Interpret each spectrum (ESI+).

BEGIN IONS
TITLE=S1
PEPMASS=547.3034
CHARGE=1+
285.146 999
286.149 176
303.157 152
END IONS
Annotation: Composition C32H44NaO6+; not identified further. (p = 0.96). tR 10.0 min.
Peak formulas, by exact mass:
- m/z 285.146 C16H22NaO3+
- m/z 303.157 C16H24NaO4+

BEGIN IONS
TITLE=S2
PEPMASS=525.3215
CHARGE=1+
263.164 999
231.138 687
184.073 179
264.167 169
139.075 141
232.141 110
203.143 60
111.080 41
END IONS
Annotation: Composition C32H45O6+; not identified further. (p = 0.97). tR 10.0 min.
Peak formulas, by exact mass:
- m/z 111.080 C7H11O+
- m/z 139.075 C8H11O2+
- m/z 184.073 C9H12O4+•
- m/z 203.143 C14H19O+
- m/z 231.138 C15H19O2+
- m/z 263.164 C16H23O3+

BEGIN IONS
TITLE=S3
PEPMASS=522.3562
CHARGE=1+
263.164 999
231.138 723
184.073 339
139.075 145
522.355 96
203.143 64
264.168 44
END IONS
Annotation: Composition C26H53NO7P+; not identified further. (p = 0.95). tR 10.0 min.
Peak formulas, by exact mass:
- m/z 139.075 C8H11O2+
- m/z 184.073 C5H15NO4P+
- m/z 203.143 C14H19O+
- m/z 231.138 C15H19O2+
- m/z 263.164 C16H23O3+
- m/z 522.355 C26H53NO7P+ precursor

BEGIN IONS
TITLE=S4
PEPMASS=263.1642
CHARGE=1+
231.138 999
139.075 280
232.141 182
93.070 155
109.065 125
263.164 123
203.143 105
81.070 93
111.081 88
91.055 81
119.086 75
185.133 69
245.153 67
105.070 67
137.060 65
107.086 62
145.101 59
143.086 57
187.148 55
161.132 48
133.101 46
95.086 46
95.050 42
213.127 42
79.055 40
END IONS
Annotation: Composition C16H23O3+; not identified further. (p = 1.00). tR 10.0 min.
Peak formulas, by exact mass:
- m/z 79.055 C6H7+
- m/z 81.070 C6H9+
- m/z 91.055 C7H7+
- m/z 93.070 C7H9+
- m/z 95.050 C6H7O+
- m/z 95.086 C7H11+
- m/z 105.070 C8H9+
- m/z 107.086 C8H11+
- m/z 109.065 C7H9O+
- m/z 111.081 C7H11O+
- m/z 119.086 C9H11+
- m/z 133.101 C10H13+
- m/z 137.060 C8H9O2+
- m/z 139.075 C8H11O2+
- m/z 143.086 C11H11+
- m/z 145.101 C11H13+
- m/z 161.132 C12H17+
- m/z 185.133 C14H17+ loss of C2H6O3
- m/z 187.148 C14H19+ loss of C2H4O3
- m/z 203.143 C14H19O+ loss of C2H4O2
- m/z 213.127 C15H17O+ loss of CH6O2
- m/z 231.138 C15H19O2+ loss of CH4O
- m/z 245.153 C16H21O2+ loss of H2O
- m/z 263.164 C16H23O3+ precursor

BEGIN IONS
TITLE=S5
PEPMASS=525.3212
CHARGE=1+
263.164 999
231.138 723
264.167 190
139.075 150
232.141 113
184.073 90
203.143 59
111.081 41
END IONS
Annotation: Composition C32H45O6+; not identified further. (p = 0.97). tR 10.0 min.
Peak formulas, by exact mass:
- m/z 111.081 C7H11O+
- m/z 139.075 C8H11O2+
- m/z 203.143 C14H19O+
- m/z 231.138 C15H19O2+
- m/z 263.164 C16H23O3+

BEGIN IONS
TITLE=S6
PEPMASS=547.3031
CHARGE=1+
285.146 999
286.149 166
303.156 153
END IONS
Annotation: Composition C32H44NaO6+; not identified further. (p = 0.96). tR 10.0 min.
Peak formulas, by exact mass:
- m/z 285.146 C16H22NaO3+
- m/z 303.156 C16H24NaO4+

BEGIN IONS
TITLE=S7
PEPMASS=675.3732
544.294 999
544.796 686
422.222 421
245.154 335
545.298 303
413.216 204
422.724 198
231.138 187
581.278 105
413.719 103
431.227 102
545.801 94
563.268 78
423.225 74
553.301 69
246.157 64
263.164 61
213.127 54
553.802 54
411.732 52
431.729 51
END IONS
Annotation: Unknown. tR 10.0 min.

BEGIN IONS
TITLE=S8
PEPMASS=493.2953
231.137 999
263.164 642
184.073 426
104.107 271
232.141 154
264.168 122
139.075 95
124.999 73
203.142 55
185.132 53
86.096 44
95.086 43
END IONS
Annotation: No annotation. tR 10.0 min.

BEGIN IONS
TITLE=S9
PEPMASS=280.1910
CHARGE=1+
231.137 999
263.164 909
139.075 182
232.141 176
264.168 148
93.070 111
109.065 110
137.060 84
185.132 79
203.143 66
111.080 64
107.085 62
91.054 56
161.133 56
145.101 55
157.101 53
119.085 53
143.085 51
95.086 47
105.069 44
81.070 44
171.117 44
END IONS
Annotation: Composition C16H26NO3+; not identified further. (p = 1.00). tR 10.1 min.
Peak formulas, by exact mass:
- m/z 81.070 C6H9+
- m/z 91.054 C7H7+
- m/z 93.070 C7H9+
- m/z 95.086 C7H11+
- m/z 105.069 C8H9+
- m/z 107.085 C8H11+
- m/z 109.065 C7H9O+
- m/z 111.080 C7H11O+
- m/z 119.085 C9H11+
- m/z 137.060 C8H9O2+
- m/z 139.075 C8H11O2+
- m/z 145.101 C11H13+
- m/z 161.133 C12H17+
- m/z 171.117 C13H15+
- m/z 185.132 C14H17+ loss of C2H9NO3
- m/z 203.143 C14H19O+ loss of C2H7NO2
- m/z 231.137 C15H19O2+ loss of CH7NO
- m/z 263.164 C16H23O3+ loss of NH3

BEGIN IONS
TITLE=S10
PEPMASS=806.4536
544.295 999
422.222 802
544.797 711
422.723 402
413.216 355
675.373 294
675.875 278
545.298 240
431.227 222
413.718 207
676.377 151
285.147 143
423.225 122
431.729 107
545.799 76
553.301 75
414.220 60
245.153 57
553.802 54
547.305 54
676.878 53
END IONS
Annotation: Unknown. tR 10.1 min.

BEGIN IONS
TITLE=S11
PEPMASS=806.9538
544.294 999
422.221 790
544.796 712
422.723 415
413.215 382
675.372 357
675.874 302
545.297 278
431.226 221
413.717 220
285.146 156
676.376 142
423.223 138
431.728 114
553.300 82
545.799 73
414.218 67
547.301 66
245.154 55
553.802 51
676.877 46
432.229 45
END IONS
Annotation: Not annotated. tR 10.1 min.

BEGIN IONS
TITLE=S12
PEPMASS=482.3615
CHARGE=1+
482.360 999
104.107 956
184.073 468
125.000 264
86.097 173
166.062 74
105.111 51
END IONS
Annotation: C24H52NO6P, seen as [M+H]+: LPC O-16:0. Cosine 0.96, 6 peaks. tR 10.2 min.
Peak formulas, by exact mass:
- m/z 86.097 C5H12N+
- m/z 104.107 C5H14NO+
- m/z 125.000 C2H6O4P+
- m/z 166.062 C5H13NO3P+
- m/z 482.360 C24H53NO6P+ precursor

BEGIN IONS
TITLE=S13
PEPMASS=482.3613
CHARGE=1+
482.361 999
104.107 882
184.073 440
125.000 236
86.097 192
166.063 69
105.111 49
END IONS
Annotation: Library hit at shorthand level: LPC O-16:0 | C24H52NO6P | [M+H]+. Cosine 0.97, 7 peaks. tR 10.2 min.
Peak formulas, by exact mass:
- m/z 86.097 C5H12N+
- m/z 104.107 C5H14NO+
- m/z 125.000 C2H6O4P+
- m/z 166.063 C5H13NO3P+
- m/z 184.073 C5H15NO4P+
- m/z 482.361 C24H53NO6P+ precursor

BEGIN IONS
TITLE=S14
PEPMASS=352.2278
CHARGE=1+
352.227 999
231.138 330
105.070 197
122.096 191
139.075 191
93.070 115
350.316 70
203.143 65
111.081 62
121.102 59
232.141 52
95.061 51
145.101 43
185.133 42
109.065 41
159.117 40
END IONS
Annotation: Likely formula C23H29NO2 ([M+H]+, ion C23H30NO2+). (p = 0.90). tR 10.2 min.
Peak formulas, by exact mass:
- m/z 93.070 C7H9+
- m/z 105.070 C8H9+
- m/z 109.065 C7H9O+
- m/z 111.081 C7H11O+
- m/z 121.102 C9H13+
- m/z 122.096 C8H12N+
- m/z 139.075 C8H11O2+
- m/z 145.101 C11H13+
- m/z 159.117 C12H15+
- m/z 185.133 C14H17+
- m/z 203.143 C14H19O+
- m/z 231.138 C15H19O2+
- m/z 352.227 C23H30NO2+ precursor

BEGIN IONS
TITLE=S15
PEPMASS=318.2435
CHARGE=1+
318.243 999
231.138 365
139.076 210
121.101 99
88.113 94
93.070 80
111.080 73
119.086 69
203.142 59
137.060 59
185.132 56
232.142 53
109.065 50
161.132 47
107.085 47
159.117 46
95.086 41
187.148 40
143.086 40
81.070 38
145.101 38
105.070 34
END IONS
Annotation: Likely formula C20H31NO2 ([M+H]+, ion C20H32NO2+). (p = 0.91). tR 10.2 min.
Peak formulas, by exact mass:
- m/z 81.070 C6H9+
- m/z 88.113 C5H14N+
- m/z 93.070 C7H9+
- m/z 95.086 C7H11+
- m/z 105.070 C8H9+
- m/z 107.085 C8H11+
- m/z 109.065 C7H9O+
- m/z 111.080 C7H11O+
- m/z 119.086 C9H11+
- m/z 121.101 C9H13+
- m/z 137.060 C8H9O2+
- m/z 139.076 C8H11O2+
- m/z 143.086 C11H11+
- m/z 145.101 C11H13+
- m/z 159.117 C12H15+
- m/z 161.132 C12H17+
- m/z 185.132 C14H17+
- m/z 187.148 C14H19+
- m/z 231.138 C15H19O2+ loss of C5H13N
- m/z 318.243 C20H32NO2+ precursor

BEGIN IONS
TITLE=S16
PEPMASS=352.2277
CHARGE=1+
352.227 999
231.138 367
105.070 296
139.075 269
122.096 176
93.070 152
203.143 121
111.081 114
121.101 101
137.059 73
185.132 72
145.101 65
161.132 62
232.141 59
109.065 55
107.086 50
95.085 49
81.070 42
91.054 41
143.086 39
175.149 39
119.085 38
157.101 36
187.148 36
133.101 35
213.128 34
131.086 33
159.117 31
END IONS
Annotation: Likely formula C23H29NO2 ([M+H]+, ion C23H30NO2+). (p = 0.92). tR 10.3 min.
Peak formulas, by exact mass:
- m/z 81.070 C6H9+
- m/z 91.054 C7H7+
- m/z 93.070 C7H9+
- m/z 95.085 C7H11+
- m/z 105.070 C8H9+
- m/z 107.086 C8H11+
- m/z 109.065 C7H9O+
- m/z 111.081 C7H11O+
- m/z 119.085 C9H11+
- m/z 121.101 C9H13+
- m/z 122.096 C8H12N+
- m/z 131.086 C10H11+
- m/z 133.101 C10H13+
- m/z 137.059 C8H9O2+
- m/z 139.075 C8H11O2+
- m/z 143.086 C11H11+
- m/z 145.101 C11H13+
- m/z 157.101 C12H13+
- m/z 159.117 C12H15+
- m/z 161.132 C12H17+
- m/z 175.149 C13H19+
- m/z 185.132 C14H17+
- m/z 187.148 C14H19+
- m/z 203.143 C14H19O+
- m/z 213.128 C15H17O+
- m/z 231.138 C15H19O2+
- m/z 352.227 C23H30NO2+ precursor

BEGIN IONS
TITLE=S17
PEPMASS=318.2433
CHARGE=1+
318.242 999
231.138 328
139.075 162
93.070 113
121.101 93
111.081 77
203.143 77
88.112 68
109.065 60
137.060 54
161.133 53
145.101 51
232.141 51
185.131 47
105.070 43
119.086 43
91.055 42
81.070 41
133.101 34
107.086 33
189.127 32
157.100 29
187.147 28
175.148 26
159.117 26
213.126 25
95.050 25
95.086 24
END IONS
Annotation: Likely formula C20H31NO2 ([M+H]+, ion C20H32NO2+). Likely class: Prenol lipids. (p = 0.92). tR 10.3 min.
Peak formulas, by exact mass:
- m/z 81.070 C6H9+
- m/z 88.112 C5H14N+
- m/z 91.055 C7H7+
- m/z 93.070 C7H9+
- m/z 95.050 C6H7O+
- m/z 95.086 C7H11+
- m/z 105.070 C8H9+
- m/z 107.086 C8H11+
- m/z 109.065 C7H9O+
- m/z 111.081 C7H11O+
- m/z 119.086 C9H11+
- m/z 121.101 C9H13+
- m/z 133.101 C10H13+
- m/z 137.060 C8H9O2+
- m/z 139.075 C8H11O2+
- m/z 145.101 C11H13+
- m/z 159.117 C12H15+
- m/z 161.133 C12H17+
- m/z 175.148 C13H19+
- m/z 203.143 C14H19O+
- m/z 231.138 C15H19O2+ loss of C5H13N
- m/z 318.242 C20H32NO2+ precursor

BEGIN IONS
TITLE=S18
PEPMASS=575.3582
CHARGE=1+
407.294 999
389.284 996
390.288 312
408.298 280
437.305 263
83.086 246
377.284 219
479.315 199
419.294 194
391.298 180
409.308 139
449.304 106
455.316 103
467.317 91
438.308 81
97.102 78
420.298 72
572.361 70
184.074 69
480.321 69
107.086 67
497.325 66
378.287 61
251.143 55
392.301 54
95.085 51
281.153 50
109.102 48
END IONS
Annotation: Composition C33H51O8+; not identified further. (p = 0.98). tR 10.3 min.
Peak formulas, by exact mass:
- m/z 83.086 C6H11+
- m/z 95.085 C7H11+
- m/z 97.102 C7H13+
- m/z 107.086 C8H11+
- m/z 109.102 C8H13+
- m/z 251.143 C18H19O+
- m/z 281.153 C19H21O2+
- m/z 377.284 C27H37O+
- m/z 407.294 C28H39O2+
- m/z 437.305 C29H41O3+
- m/z 449.304 C30H41O3+
- m/z 455.316 C29H43O4+
- m/z 467.317 C30H43O4+
- m/z 479.315 C31H43O4+ loss of C2H8O4
- m/z 497.325 C31H45O5+ loss of C2H6O3

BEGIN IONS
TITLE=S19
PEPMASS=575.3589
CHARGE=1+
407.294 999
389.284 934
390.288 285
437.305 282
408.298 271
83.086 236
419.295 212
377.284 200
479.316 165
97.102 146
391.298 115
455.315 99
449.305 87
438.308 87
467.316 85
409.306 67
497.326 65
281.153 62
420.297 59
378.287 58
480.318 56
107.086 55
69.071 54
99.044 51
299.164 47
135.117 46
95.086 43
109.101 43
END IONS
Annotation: Composition C33H51O8+; not identified further. (p = 0.98). tR 10.3 min.
Peak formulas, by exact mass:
- m/z 69.071 C5H9+
- m/z 83.086 C6H11+
- m/z 95.086 C7H11+
- m/z 97.102 C7H13+
- m/z 99.044 C5H7O2+
- m/z 107.086 C8H11+
- m/z 109.101 C8H13+
- m/z 135.117 C10H15+
- m/z 299.164 C19H23O3+
- m/z 377.284 C27H37O+
- m/z 407.294 C28H39O2+
- m/z 437.305 C29H41O3+
- m/z 449.305 C30H41O3+
- m/z 455.315 C29H43O4+
- m/z 467.316 C30H43O4+
- m/z 479.316 C31H43O4+ loss of C2H8O4
- m/z 497.326 C31H45O5+ loss of C2H6O3

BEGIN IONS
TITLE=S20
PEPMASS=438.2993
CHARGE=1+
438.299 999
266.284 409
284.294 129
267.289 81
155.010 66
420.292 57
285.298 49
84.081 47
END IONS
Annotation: Tentative: LPE O-16:1 (C21H44NO6P, [M+H]+). Double-bond position and branching are not determined. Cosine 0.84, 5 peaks. tR 10.3 min.
Peak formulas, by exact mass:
- m/z 84.081 C5H10N+
- m/z 155.010 C3H8O5P+
- m/z 266.284 C18H36N+
- m/z 284.294 C18H38NO+
- m/z 438.299 C21H45NO6P+ precursor

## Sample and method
Organism or sample type: Verongula (sponge)
Sample metadata: extract: dichloromethane-methanol (1:1); method: C18 reversed phase, positive ESI, Bruker ImpactII Qq-TOF; material: frozen sponge tissue
Data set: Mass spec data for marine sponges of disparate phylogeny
